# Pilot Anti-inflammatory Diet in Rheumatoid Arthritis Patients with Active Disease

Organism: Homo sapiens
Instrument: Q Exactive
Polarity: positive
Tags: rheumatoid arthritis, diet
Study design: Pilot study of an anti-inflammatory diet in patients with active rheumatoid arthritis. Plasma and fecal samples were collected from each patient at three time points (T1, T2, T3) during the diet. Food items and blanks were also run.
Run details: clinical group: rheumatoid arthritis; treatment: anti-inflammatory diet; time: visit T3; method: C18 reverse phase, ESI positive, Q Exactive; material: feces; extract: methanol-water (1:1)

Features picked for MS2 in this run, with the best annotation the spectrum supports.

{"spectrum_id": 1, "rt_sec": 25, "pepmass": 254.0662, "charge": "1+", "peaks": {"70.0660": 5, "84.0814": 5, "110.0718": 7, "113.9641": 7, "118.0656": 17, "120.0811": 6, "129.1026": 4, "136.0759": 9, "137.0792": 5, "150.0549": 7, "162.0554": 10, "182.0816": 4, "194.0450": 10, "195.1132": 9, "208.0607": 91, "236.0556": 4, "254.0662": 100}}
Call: C11H12NO6+; most likely C11H11NO6 as [M+H]+. No structure assigned. Confidence 0.83.
Peaks:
  254.0662 precursor
  236.0556 C11H10NO5+ loss of H2O
  208.0607 C10H10NO4+ loss of CH2O2
  194.0450 C9H8NO4+ loss of C2H4O2
  182.0816 C9H12NO3+ loss of C2O3
  162.0554 C9H8NO2+ loss of C2H4O4
  150.0549 C8H8NO2+
  136.0759 C8H10NO+
  120.0811 C8H10N+
  118.0656 C8H8N+
  70.0660 C4H8N+

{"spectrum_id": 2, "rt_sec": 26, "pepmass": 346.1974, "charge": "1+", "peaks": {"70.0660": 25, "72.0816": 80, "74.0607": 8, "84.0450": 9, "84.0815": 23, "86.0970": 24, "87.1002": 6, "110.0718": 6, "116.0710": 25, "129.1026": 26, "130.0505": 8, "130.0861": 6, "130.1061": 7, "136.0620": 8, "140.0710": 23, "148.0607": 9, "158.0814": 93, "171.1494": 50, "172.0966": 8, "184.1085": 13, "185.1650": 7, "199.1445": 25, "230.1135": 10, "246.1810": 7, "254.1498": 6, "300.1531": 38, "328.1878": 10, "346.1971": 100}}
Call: C15H28N3O6+; most likely C15H27N3O6 as [M+H]+. No structure assigned. Confidence 0.97.
Chance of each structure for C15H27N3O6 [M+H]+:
  Val-Val-Glu, CC(C)C(N)C(=O)NC(C(=O)NC(CCC(=O)O)C(=O)O)C(C)C 0.13
  Val-Glu-Val, CC(C)C(N)C(=O)NC(CCC(=O)O)C(=O)NC(C(=O)O)C(C)C 0.03
  not listed 0.84
Peaks:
  346.1971 precursor
  328.1878 C15H26N3O5+ loss of H2O
  254.1498 C12H20N3O3+ loss of C3H8O3
  230.1135 C9H16N3O4+
  199.1445 C10H19N2O2+
  185.1650 C10H21N2O+
  184.1085 C8H14N3O2+
  172.0966 C8H14NO3+
  171.1494 C9H19N2O+
  158.0814 C7H12NO3+
  148.0607 C5H10NO4+
  140.0710 C7H10NO2+
  130.0861 C6H12NO2+
  130.0505 C5H8NO3+
  129.1026 C6H13N2O+
  116.0710 C5H10NO2+
  110.0718 C5H8N3+
  86.0970 C5H12N+
  84.0815 C5H10N+
  84.0450 C4H6NO+
  74.0607 C3H8NO+
  72.0816 C4H10N+
  70.0660 C4H8N+

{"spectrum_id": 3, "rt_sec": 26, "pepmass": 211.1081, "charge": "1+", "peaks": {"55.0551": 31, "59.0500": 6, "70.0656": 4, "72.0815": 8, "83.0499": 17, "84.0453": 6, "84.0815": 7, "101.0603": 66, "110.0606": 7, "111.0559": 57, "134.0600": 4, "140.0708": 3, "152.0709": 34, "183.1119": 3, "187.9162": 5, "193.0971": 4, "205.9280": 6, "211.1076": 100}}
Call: Ion formula C10H15N2O3+; adduct and structure open. Confidence 0.99.
Peaks:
  211.1076 precursor
  193.0971 C10H13N2O2+ loss of H2O
  152.0709 C8H10NO2+ loss of C2H5NO
  140.0708 C7H10NO2+ loss of C3H5NO
  134.0600 C8H8NO+ loss of C2H7NO2
  111.0559 C5H7N2O+
  110.0606 C6H8NO+
  101.0603 C5H9O2+
  84.0815 C5H10N+
  84.0453 C4H6NO+
  83.0499 C5H7O+
  72.0815 C4H10N+
  70.0656 C4H8N+
  59.0500 C3H7O+
  55.0551 C4H7+

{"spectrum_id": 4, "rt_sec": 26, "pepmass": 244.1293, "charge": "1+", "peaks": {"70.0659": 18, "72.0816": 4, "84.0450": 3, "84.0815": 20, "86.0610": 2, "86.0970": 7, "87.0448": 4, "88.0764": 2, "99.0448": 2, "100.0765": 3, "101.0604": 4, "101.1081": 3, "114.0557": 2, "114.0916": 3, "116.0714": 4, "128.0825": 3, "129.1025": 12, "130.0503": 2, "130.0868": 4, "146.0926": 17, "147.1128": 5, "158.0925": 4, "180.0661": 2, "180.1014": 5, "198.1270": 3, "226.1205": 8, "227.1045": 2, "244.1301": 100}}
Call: C10H18N3O4+; most likely C10H17N3O4 as [M+H]+. No structure assigned. Confidence 0.82.
Peaks:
  244.1301 precursor
  180.0661 C9H10NO3+ loss of CH8N2O
  158.0925 C6H12N3O2+ loss of C4H6O2
  147.1128 C6H15N2O2+ loss of C4H3NO2
  146.0926 C5H12N3O2+ loss of C5H6O2
  130.0868 C6H12NO2+
  130.0503 C5H8NO3+
  129.1025 C6H13N2O+
  128.0825 C5H10N3O+
  116.0714 C5H10NO2+
  114.0916 C6H12NO+
  114.0557 C5H8NO2+
  101.1081 C5H13N2+
  101.0604 C5H9O2+
  100.0765 C5H10NO+
  99.0448 C5H7O2+
  88.0764 C4H10NO+
  87.0448 C4H7O2+
  86.0970 C5H12N+
  86.0610 C4H8NO+
  84.0815 C5H10N+
  84.0450 C4H6NO+
  72.0816 C4H10N+
  70.0659 C4H8N+

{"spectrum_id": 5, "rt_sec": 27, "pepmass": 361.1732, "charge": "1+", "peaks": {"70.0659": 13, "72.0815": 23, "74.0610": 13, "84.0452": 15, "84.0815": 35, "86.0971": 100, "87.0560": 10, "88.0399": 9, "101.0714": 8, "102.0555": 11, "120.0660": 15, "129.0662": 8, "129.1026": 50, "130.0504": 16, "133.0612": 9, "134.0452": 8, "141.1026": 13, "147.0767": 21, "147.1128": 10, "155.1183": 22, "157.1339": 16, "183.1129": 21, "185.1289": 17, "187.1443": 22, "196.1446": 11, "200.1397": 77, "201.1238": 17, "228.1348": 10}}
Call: C14H25N4O7+; most likely C14H24N4O7 as [M+H]+. No structure assigned. Confidence 0.92.
Peaks:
  228.1348 C10H18N3O3+
  201.1238 C9H17N2O3+
  200.1397 C9H18N3O2+
  196.1446 C10H18N3O+
  187.1443 C9H19N2O2+
  185.1289 C9H17N2O2+
  183.1129 C9H15N2O2+
  157.1339 C8H17N2O+
  155.1183 C8H15N2O+
  147.1128 C6H15N2O2+
  147.0767 C5H11N2O3+
  141.1026 C7H13N2O+
  134.0452 C4H8NO4+
  133.0612 C4H9N2O3+
  130.0504 C5H8NO3+
  129.1026 C6H13N2O+
  129.0662 C5H9N2O2+
  120.0660 C4H10NO3+
  102.0555 C4H8NO2+
  101.0714 C4H9N2O+
  88.0399 C3H6NO2+
  87.0560 C3H7N2O+
  86.0971 C5H12N+
  84.0815 C5H10N+
  84.0452 C4H6NO+
  74.0610 C3H8NO+
  72.0815 C4H10N+
  70.0659 C4H8N+

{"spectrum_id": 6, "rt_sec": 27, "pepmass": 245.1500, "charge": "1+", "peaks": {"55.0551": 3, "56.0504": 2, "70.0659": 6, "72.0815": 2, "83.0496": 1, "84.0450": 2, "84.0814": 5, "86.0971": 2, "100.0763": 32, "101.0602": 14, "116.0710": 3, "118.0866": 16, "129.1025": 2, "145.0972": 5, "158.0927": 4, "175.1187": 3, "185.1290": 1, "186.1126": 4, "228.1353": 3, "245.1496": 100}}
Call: Ion formula C11H21N2O4+; adduct and structure open. Confidence 1.00.
Peaks:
  245.1496 precursor
  186.1126 C9H16NO3+ loss of C2H5NO
  185.1290 C9H17N2O2+ loss of C2H4O2
  145.0972 C6H13N2O2+
  129.1025 C6H13N2O+
  118.0866 C5H12NO2+
  116.0710 C5H10NO2+
  101.0602 C5H9O2+
  100.0763 C5H10NO+
  86.0971 C5H12N+
  84.0814 C5H10N+
  84.0450 C4H6NO+
  83.0496 C5H7O+
  72.0815 C4H10N+
  70.0659 C4H8N+
  56.0504 C3H6N+
  55.0551 C4H7+

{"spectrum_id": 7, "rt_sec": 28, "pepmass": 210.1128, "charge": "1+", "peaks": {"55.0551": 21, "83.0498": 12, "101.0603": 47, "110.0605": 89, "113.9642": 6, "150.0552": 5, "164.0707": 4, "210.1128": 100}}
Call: Ion formula C11H16NO3+; adduct and structure open. Confidence 0.99.
Chance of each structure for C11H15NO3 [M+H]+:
  5-(4-methyl-2-oxo-1-pyridinyl)pentanoic acid, Cc1ccn(CCCCC(=O)O)c(=O)c1 0.06
  5-(3-methyl-2-oxo-1-pyridinyl)pentanoic acid, Cc1cccn(CCCCC(=O)O)c1=O 0.04
  not listed 0.90
Peaks:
  210.1128 precursor
  164.0707 C9H10NO2+ loss of C2H6O
  150.0552 C8H8NO2+ loss of C3H8O
  110.0605 C6H8NO+
  101.0603 C5H9O2+
  83.0498 C5H7O+
  55.0551 C4H7+

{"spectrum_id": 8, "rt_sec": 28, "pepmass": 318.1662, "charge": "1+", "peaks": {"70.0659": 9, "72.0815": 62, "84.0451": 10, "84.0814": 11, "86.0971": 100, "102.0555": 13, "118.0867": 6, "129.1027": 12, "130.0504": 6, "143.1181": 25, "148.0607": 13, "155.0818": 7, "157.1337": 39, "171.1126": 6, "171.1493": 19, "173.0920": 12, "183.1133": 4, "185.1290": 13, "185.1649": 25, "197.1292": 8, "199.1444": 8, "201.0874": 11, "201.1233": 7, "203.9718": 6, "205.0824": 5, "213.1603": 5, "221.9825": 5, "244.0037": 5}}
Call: C13H24N3O6+; most likely C13H23N3O6 as [M+H]+. No structure assigned. Confidence 0.97.
Chance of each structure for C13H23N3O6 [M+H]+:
  Ala-Val-Glu, CC(N)C(=O)NC(C(=O)NC(CCC(=O)O)C(=O)O)C(C)C 0.09
  Val-Ala-Glu, CC(NC(=O)C(N)C(C)C)C(=O)NC(CCC(=O)O)C(=O)O 0.07
  Gly-Ile-Glu, CCC(C)C(NC(=O)CN)C(=O)NC(CCC(=O)O)C(=O)O 0.03
  not listed 0.81
Peaks:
  213.1603 C11H21N2O2+
  205.0824 C7H13N2O5+
  201.1233 C9H17N2O3+
  201.0874 C8H13N2O4+
  199.1444 C10H19N2O2+
  197.1292 C10H17N2O2+
  185.1649 C10H21N2O+
  185.1290 C9H17N2O2+
  183.1133 C9H15N2O2+
  173.0920 C7H13N2O3+
  171.1493 C9H19N2O+
  171.1126 C8H15N2O2+
  157.1337 C8H17N2O+
  155.0818 C7H11N2O2+
  148.0607 C5H10NO4+
  143.1181 C7H15N2O+
  130.0504 C5H8NO3+
  129.1027 C6H13N2O+
  118.0867 C5H12NO2+
  102.0555 C4H8NO2+
  86.0971 C5H12N+
  84.0814 C5H10N+
  84.0451 C4H6NO+
  72.0815 C4H10N+
  70.0659 C4H8N+

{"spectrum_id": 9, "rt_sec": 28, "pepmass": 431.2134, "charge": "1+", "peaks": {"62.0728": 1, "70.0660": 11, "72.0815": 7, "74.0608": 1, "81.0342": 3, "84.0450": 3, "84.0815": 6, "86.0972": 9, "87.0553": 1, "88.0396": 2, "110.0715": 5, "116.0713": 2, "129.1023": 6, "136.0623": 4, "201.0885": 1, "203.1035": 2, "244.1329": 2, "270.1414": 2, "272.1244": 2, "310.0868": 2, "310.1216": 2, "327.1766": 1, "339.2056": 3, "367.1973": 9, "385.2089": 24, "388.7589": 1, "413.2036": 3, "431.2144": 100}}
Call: Ion formula C18H31N4O8+; adduct and structure open. This ion alone may not settle the call. Confidence 0.91.
Peaks:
  431.2144 precursor
  413.2036 C18H29N4O7+ loss of H2O
  385.2089 C17H29N4O6+ loss of CH2O2
  327.1766 C12H27N2O8+
  272.1244 C11H18N3O5+
  203.1035 C8H15N2O4+
  201.0885 C8H13N2O4+
  129.1023 C6H13N2O+
  116.0713 C5H10NO2+
  110.0715 C5H8N3+
  88.0396 C3H6NO2+
  87.0553 C3H7N2O+
  86.0972 C5H12N+
  84.0815 C5H10N+
  84.0450 C4H6NO+
  81.0342 C5H5O+
  74.0608 C3H8NO+
  72.0815 C4H10N+
  70.0660 C4H8N+

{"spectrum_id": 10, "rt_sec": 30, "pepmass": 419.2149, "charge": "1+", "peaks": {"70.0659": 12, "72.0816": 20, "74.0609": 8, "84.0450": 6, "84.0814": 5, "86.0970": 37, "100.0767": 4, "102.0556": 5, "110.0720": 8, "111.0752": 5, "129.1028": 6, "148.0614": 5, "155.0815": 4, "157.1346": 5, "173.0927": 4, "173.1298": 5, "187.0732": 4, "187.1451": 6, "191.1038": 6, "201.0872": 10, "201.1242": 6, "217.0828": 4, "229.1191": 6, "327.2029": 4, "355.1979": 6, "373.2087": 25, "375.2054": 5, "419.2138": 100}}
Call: C17H31N4O8+; most likely C17H30N4O8 as [M+H]+. No structure assigned. Confidence 0.92.
Peaks:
  419.2138 precursor
  373.2087 C16H29N4O6+ loss of CH2O2
  355.1979 C16H27N4O5+ loss of CH2O2 + H2O
  229.1191 C10H17N2O4+
  217.0828 C8H13N2O5+
  201.1242 C9H17N2O3+
  201.0872 C8H13N2O4+
  191.1038 C7H15N2O4+
  187.1451 C9H19N2O2+
  173.1298 C8H17N2O2+
  173.0927 C7H13N2O3+
  157.1346 C8H17N2O+
  155.0815 C7H11N2O2+
  148.0614 C5H10NO4+
  129.1028 C6H13N2O+
  110.0720 C5H8N3+
  102.0556 C4H8NO2+
  100.0767 C5H10NO+
  86.0970 C5H12N+
  84.0814 C5H10N+
  84.0450 C4H6NO+
  74.0609 C3H8NO+
  72.0816 C4H10N+
  70.0659 C4H8N+

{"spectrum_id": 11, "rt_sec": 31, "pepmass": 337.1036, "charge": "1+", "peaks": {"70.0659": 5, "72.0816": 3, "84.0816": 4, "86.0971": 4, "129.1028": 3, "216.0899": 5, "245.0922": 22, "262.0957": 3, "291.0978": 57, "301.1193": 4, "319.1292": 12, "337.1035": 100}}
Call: Best ion formula, uncertain: C15H17N2O7+. Confidence 0.66.
Peaks:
  337.1035 precursor
  291.0978 C14H15N2O5+ loss of CH2O2
  245.0922 C13H13N2O3+ loss of C2H4O4
  86.0971 C5H12N+
  84.0816 C5H10N+
  72.0816 C4H10N+
  70.0659 C4H8N+

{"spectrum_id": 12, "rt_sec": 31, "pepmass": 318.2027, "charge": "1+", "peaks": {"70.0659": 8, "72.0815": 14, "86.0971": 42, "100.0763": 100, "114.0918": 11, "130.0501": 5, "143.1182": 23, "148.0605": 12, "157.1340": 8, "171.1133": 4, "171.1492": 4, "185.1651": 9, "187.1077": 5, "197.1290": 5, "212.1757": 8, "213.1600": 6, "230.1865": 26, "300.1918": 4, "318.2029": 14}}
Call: Ion formula C14H28N3O5+; adduct and structure open. Confidence 0.98.
Peaks:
  318.2029 precursor
  300.1918 C14H26N3O4+ loss of H2O
  230.1865 C11H24N3O2+ loss of C3H4O3
  213.1600 C11H21N2O2+
  212.1757 C11H22N3O+
  197.1290 C10H17N2O2+
  187.1077 C8H15N2O3+
  185.1651 C10H21N2O+
  171.1492 C9H19N2O+
  171.1133 C8H15N2O2+
  157.1340 C8H17N2O+
  148.0605 C5H10NO4+
  143.1182 C7H15N2O+
  130.0501 C5H8NO3+
  114.0918 C6H12NO+
  100.0763 C5H10NO+
  86.0971 C5H12N+
  72.0815 C4H10N+
  70.0659 C4H8N+

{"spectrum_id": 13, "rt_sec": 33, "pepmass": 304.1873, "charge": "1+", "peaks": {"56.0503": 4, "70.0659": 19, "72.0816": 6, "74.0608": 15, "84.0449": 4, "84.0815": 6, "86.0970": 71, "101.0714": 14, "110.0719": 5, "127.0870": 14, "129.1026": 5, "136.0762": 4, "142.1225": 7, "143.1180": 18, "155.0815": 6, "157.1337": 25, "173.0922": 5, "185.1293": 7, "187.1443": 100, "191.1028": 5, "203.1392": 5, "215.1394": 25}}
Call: C13H26N3O5+; most likely C13H25N3O5 as [M+H]+. No structure assigned. Confidence 0.96.
Chance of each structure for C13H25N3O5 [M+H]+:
  Leu-Ala-Thr, CC(C)CC(N)C(=O)NC(C)C(=O)NC(C(=O)O)C(C)O 0.11
  not listed 0.89
Peaks:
  215.1394 C10H19N2O3+ loss of C3H7NO2
  203.1392 C9H19N2O3+
  191.1028 C7H15N2O4+
  187.1443 C9H19N2O2+
  185.1293 C9H17N2O2+
  173.0922 C7H13N2O3+
  157.1337 C8H17N2O+
  155.0815 C7H11N2O2+
  143.1180 C7H15N2O+
  142.1225 C8H16NO+
  136.0762 C8H10NO+
  129.1026 C6H13N2O+
  127.0870 C6H11N2O+
  110.0719 C5H8N3+
  101.0714 C4H9N2O+
  86.0970 C5H12N+
  84.0815 C5H10N+
  84.0449 C4H6NO+
  74.0608 C3H8NO+
  72.0816 C4H10N+
  70.0659 C4H8N+
  56.0503 C3H6N+

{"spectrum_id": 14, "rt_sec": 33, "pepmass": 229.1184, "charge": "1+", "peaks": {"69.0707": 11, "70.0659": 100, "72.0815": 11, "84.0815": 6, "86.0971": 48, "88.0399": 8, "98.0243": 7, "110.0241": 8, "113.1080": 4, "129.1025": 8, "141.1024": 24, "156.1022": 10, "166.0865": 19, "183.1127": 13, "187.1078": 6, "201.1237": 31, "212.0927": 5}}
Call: Ion formula C10H17N2O4+; adduct and structure open. Confidence 1.00.
Peaks:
  212.0927 C10H14NO4+ loss of NH3
  201.1237 C9H17N2O3+ loss of CO
  187.1078 C8H15N2O3+ loss of C2H2O
  183.1127 C9H15N2O2+ loss of CH2O2
  166.0865 C9H12NO2+ loss of CH5NO2
  156.1022 C8H14NO2+ loss of C2H3NO2
  141.1024 C7H13N2O+ loss of C3H4O3
  129.1025 C6H13N2O+
  113.1080 C6H13N2+
  110.0241 C5H4NO2+
  98.0243 C4H4NO2+
  88.0399 C3H6NO2+
  86.0971 C5H12N+
  84.0815 C5H10N+
  72.0815 C4H10N+
  70.0659 C4H8N+
  69.0707 C5H9+

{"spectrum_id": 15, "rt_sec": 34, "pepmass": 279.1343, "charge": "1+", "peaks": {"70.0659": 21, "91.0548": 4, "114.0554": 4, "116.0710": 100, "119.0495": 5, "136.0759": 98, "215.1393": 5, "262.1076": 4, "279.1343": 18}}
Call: [M+H]+ of tyrosyl-proline (C14H18N2O4); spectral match. NC(Cc1ccc(O)cc1)C(=O)N1CCCC1C(=O)O.
Peaks:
  279.1343 precursor
  262.1076 C14H16NO4+ loss of NH3
  136.0759 C8H10NO+ tyrosine immonium
  119.0495 C8H7O+
  116.0710 C5H10NO2+ (piece *N1CCCC1C(=O)O)
  114.0554 C5H8NO2+ (piece *N1CCCC1C(=O)O)
  91.0548 C7H7+ benzyl/tropylium
  70.0659 C4H8N+ pyrrolinium (proline/pyrrolidine immonium)

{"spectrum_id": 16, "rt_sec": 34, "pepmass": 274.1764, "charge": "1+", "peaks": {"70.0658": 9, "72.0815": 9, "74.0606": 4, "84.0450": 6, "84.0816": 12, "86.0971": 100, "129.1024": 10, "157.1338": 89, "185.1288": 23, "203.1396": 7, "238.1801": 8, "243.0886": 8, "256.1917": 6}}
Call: C12H24N3O4+; most likely C12H23N3O4 as [M+H]+. No structure assigned. Confidence 0.98.
Chance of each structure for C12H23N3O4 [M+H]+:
  Ile-Ala-Ala, CCC(C)C(N)C(=O)NC(C)C(=O)NC(C)C(=O)O 0.15
  Leu-Ala-Ala, CC(C)CC(N)C(=O)NC(C)C(=O)NC(C)C(=O)O 0.11
  not listed 0.74
Peaks:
  203.1396 C9H19N2O3+ loss of C3H5NO
  185.1288 C9H17N2O2+ loss of C3H7NO2
  157.1338 C8H17N2O+
  129.1024 C6H13N2O+
  86.0971 C5H12N+
  84.0816 C5H10N+
  84.0450 C4H6NO+
  74.0606 C3H8NO+
  72.0815 C4H10N+
  70.0658 C4H8N+

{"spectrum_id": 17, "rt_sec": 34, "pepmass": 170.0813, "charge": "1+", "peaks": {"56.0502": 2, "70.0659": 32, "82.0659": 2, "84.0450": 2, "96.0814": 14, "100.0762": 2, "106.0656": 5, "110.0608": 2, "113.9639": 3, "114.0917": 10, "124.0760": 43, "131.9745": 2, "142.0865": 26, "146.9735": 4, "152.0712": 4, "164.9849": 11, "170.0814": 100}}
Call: Ion formula C8H12NO3+; adduct and structure open. Confidence 1.00.
Chance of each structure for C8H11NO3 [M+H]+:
  CC1OC(=O)C2CCCN2C1=O 0.13
  not listed 0.87
Peaks:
  170.0814 precursor
  152.0712 C8H10NO2+ loss of H2O
  142.0865 C7H12NO2+ loss of CO
  124.0760 C7H10NO+ loss of CH2O2
  114.0917 C6H12NO+ loss of C2O2
  110.0608 C6H8NO+ loss of C2H4O2
  106.0656 C7H8N+ loss of CH2O2 + H2O
  100.0762 C5H10NO+ loss of C3H2O2
  96.0814 C6H10N+ loss of C2H2O3
  84.0450 C4H6NO+ loss of C4H6O2
  82.0659 C5H8N+ loss of C3H4O3
  70.0659 C4H8N+
  56.0502 C3H6N+

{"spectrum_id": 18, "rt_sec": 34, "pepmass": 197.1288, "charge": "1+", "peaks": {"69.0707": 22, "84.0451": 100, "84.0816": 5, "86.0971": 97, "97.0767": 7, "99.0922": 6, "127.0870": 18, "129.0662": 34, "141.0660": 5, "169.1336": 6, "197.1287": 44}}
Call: Ion formula C10H17N2O2+; adduct and structure open. Confidence 0.93.
Peaks:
  197.1287 precursor
  169.1336 C9H17N2O+ loss of CO
  141.0660 C6H9N2O2+ loss of C4H8
  129.0662 C5H9N2O2+ loss of C5H8
  127.0870 C6H11N2O+ loss of C4H6O
  99.0922 C5H11N2+ loss of C5H6O2
  97.0767 C5H9N2+
  86.0971 C5H12N+
  84.0816 C5H10N+
  84.0451 C4H6NO+
  69.0707 C5H9+

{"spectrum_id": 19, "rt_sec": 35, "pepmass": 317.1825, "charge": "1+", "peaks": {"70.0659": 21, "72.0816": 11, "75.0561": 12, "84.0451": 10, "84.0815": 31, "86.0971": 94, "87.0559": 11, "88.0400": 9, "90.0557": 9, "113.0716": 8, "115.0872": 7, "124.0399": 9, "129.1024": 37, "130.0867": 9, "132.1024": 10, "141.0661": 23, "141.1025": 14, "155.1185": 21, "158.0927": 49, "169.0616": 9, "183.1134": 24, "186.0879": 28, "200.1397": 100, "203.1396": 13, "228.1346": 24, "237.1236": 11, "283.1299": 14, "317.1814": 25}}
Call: C13H25N4O5+; most likely C13H24N4O5 as [M+H]+. No structure assigned. Confidence 0.84.
Peaks:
  317.1814 precursor
  237.1236 C12H17N2O3+ loss of CH8N2O2
  228.1346 C10H18N3O3+ loss of C3H7NO2
  203.1396 C9H19N2O3+
  200.1397 C9H18N3O2+
  186.0879 C7H12N3O3+
  183.1134 C9H15N2O2+
  169.0616 C7H9N2O3+
  158.0927 C6H12N3O2+
  155.1185 C8H15N2O+
  141.1025 C7H13N2O+
  141.0661 C6H9N2O2+
  132.1024 C6H14NO2+
  130.0867 C6H12NO2+
  129.1024 C6H13N2O+
  124.0399 C6H6NO2+
  115.0872 C5H11N2O+
  113.0716 C5H9N2O+
  90.0557 C3H8NO2+
  88.0400 C3H6NO2+
  87.0559 C3H7N2O+
  86.0971 C5H12N+
  84.0815 C5H10N+
  84.0451 C4H6NO+
  75.0561 C2H7N2O+
  72.0816 C4H10N+
  70.0659 C4H8N+

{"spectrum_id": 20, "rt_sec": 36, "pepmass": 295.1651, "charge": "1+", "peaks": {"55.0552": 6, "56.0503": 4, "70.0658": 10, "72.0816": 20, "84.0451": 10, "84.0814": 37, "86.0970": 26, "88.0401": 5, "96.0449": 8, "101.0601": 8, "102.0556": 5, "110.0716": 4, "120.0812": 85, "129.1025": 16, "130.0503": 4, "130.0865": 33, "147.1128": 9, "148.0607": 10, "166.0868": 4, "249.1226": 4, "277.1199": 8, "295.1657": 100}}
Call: Ion formula C15H23N2O4+; adduct and structure open. Confidence 0.97.
Chance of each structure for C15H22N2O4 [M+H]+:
  NCCCCC(NC(Cc1ccccc1)C(=O)O)C(=O)O 0.11
  not listed 0.89
Peaks:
  295.1657 precursor
  166.0868 C9H12NO2+
  148.0607 C5H10NO4+
  147.1128 C6H15N2O2+
  130.0865 C6H12NO2+
  130.0503 C5H8NO3+
  129.1025 C6H13N2O+
  120.0812 C8H10N+
  102.0556 C4H8NO2+
  101.0601 C5H9O2+
  96.0449 C5H6NO+
  88.0401 C3H6NO2+
  86.0970 C5H12N+
  84.0814 C5H10N+
  84.0451 C4H6NO+
  72.0816 C4H10N+
  70.0658 C4H8N+
  56.0503 C3H6N+
  55.0552 C4H7+

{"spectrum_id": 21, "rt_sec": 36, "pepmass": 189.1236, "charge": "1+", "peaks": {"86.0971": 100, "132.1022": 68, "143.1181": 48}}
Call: C8H17N2O3+; most likely C8H16N2O3 as [M+H]+. No structure assigned. Confidence 0.98.
Chance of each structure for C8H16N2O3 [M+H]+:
  Gly-Ile, CCC(C)C(NC(=O)CN)C(=O)O 0.16
  Gly-Leu, CC(C)CC(NC(=O)CN)C(=O)O 0.12
  not listed 0.72
Peaks:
  143.1181 C7H15N2O+ loss of CH2O2
  132.1022 C6H14NO2+ loss of C2H3NO
  86.0971 C5H12N+

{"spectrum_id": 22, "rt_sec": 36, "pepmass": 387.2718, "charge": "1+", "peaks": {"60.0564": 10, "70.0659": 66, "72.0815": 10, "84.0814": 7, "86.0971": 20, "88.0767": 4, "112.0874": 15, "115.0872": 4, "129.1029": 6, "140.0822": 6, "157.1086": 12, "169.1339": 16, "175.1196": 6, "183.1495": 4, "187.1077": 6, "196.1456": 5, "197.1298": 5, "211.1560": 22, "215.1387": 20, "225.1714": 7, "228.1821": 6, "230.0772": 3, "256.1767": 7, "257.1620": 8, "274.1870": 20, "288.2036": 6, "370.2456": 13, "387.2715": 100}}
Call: C17H35N6O4+; most likely C17H34N6O4 as [M+H]+. No structure assigned. Confidence 0.97.
Peaks:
  387.2715 precursor
  370.2456 C17H32N5O4+ loss of NH3
  288.2036 C12H26N5O3+ loss of C5H9NO
  257.1620 C11H21N4O3+
  256.1767 C11H22N5O2+
  228.1821 C10H22N5O+
  225.1714 C11H21N4O+
  211.1560 C10H19N4O+
  197.1298 C10H17N2O2+
  196.1456 C10H18N3O+
  187.1077 C8H15N2O3+
  183.1495 C10H19N2O+
  175.1196 C6H15N4O2+
  169.1339 C9H17N2O+
  157.1086 C6H13N4O+
  140.0822 C6H10N3O+
  129.1029 C6H13N2O+
  115.0872 C5H11N2O+
  112.0874 C5H10N3+
  88.0767 C4H10NO+
  86.0971 C5H12N+
  84.0814 C5H10N+
  72.0815 C4H10N+
  70.0659 C4H8N+
